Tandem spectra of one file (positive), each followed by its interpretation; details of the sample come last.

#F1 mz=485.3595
70.066 24.5 <C4H8N+>; 84.045 4.1 <C4H6NO+>; 102.092 100.0 <C5H12NO+>; 123.117 7.9 <C9H15+>; 128.108 4.1 <C7H14NO+>; 129.066 9.7 <C5H9N2O2+>; 184.169 2.9; 229.155 33.8 <C11H21N2O3+>; 240.099 3.4; 302.198 9.2 <C15H28NO5+>; 485.360 31.8 <precursor>
Assignment: Ion C26H49N2O6+, likely [M+H]+ of C26H48N2O6; structure open. (p = 0.97). RT 107 s.
Ranked candidates for C26H48N2O6 [M+H]+: 0.45 CC1(C)CC(OC(=O)CCC(=O)OC2CC(C)(C)N(CCO)C(C)(C)C2)CC(C)(C)N1CCO; 0.16 CC(O)N1C(C)(C)CC(OC(=O)CCC(=O)OC2CC(C)(C)N(C(C)O)C(C)(C)C2)CC1(C)C; 0.13 CCON1C(C)(C)CC(OC(=O)CCC(=O)OC2CC(C)(C)N(OCC)C(C)(C)C2)CC1(C)C; 0.04 CC1(C)CC(C(CC(=O)O)(C(=O)O)C2CC(C)(C)N(CCO)C(C)(C)C2)CC(C)(C)N1CCO; 0.22 none of these

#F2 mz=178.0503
56.965 2.9; 58.066 10.6; 80.050 2.3 <C5H6N+>; 89.060 14.7; 91.055 7.0 <C7H7+>; 119.050 26.8 <C8H7O+>; 124.038 1.8; 128.093 2.0; 133.066 2.6; 160.040 25.0 <C9H6NO2+>; 161.024 4.8 <C9H5O3+>; 172.953 2.6; 178.050 100.0 <precursor>
Assignment: Composition C9H8NO3+; not identified further. (p = 1.00). RT 111 s.

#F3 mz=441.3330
58.066 7.6 <C3H8N+>; 70.066 22.4 <C4H8N+>; 81.070 2.7; 84.081 3.2; 102.092 100.0 <C5H12NO+>; 123.117 10.3 <C9H15+>; 127.087 2.7; 128.107 2.2; 140.144 4.7 <C9H18N+>; 387.164 2.2; 441.333 50.5 <precursor>
Assignment: Ion C24H45N2O5+, likely [M+H]+ of C24H44N2O5; structure open. (p = 0.90). RT 119 s.

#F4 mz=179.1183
58.066 2.4 <C3H8N+>; 65.039 2.5 <C5H5+>; 69.034 2.1 <C4H5O+>; 91.055 4.8 <C7H7+>; 105.070 3.1 <C8H9+>; 109.065 2.0 <C7H9O+>; 119.049 12.4 <C8H7O+>; 133.066 6.2 <C9H9O+>; 134.060 3.8 <C8H8NO+>; 137.060 3.7; 147.044 3.4; 150.091 8.3 <C9H12NO+>; 151.040 2.7; 152.107 8.9 <C9H14NO+>; 155.975 2.7; 161.108 40.8 <C10H13N2+>; 174.986 13.7; 179.118 100.0 <precursor>
Assignment: Composition C10H15N2O+; not identified further. (p = 0.92). RT 121 s.

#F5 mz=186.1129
55.018 2.6; 70.066 6.8 <C4H8N+>; 71.050 4.4 <C4H7O+>; 86.097 3.8; 88.076 5.3 <C4H10NO+>; 98.060 6.6 <C5H8NO+>; 99.044 3.7; 108.081 8.0 <C7H10N+>; 124.076 3.0; 126.092 100.0 <C7H12NO+>; 127.095 4.2; 140.107 4.2 <C8H14NO+>; 150.092 2.8; 168.102 54.6 <C9H14NO2+>; 169.106 2.6; 186.113 21.8 <precursor>
Assignment: Composition C9H16NO3+; not identified further. (p = 1.00). RT 128 s.

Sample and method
Species: Homo sapiens
Mass spectrometer: Q Exactive
This injection: material: saliva; time: 16:00 h; extract: 80% methanol
Project: SEED - Saliva Dataset
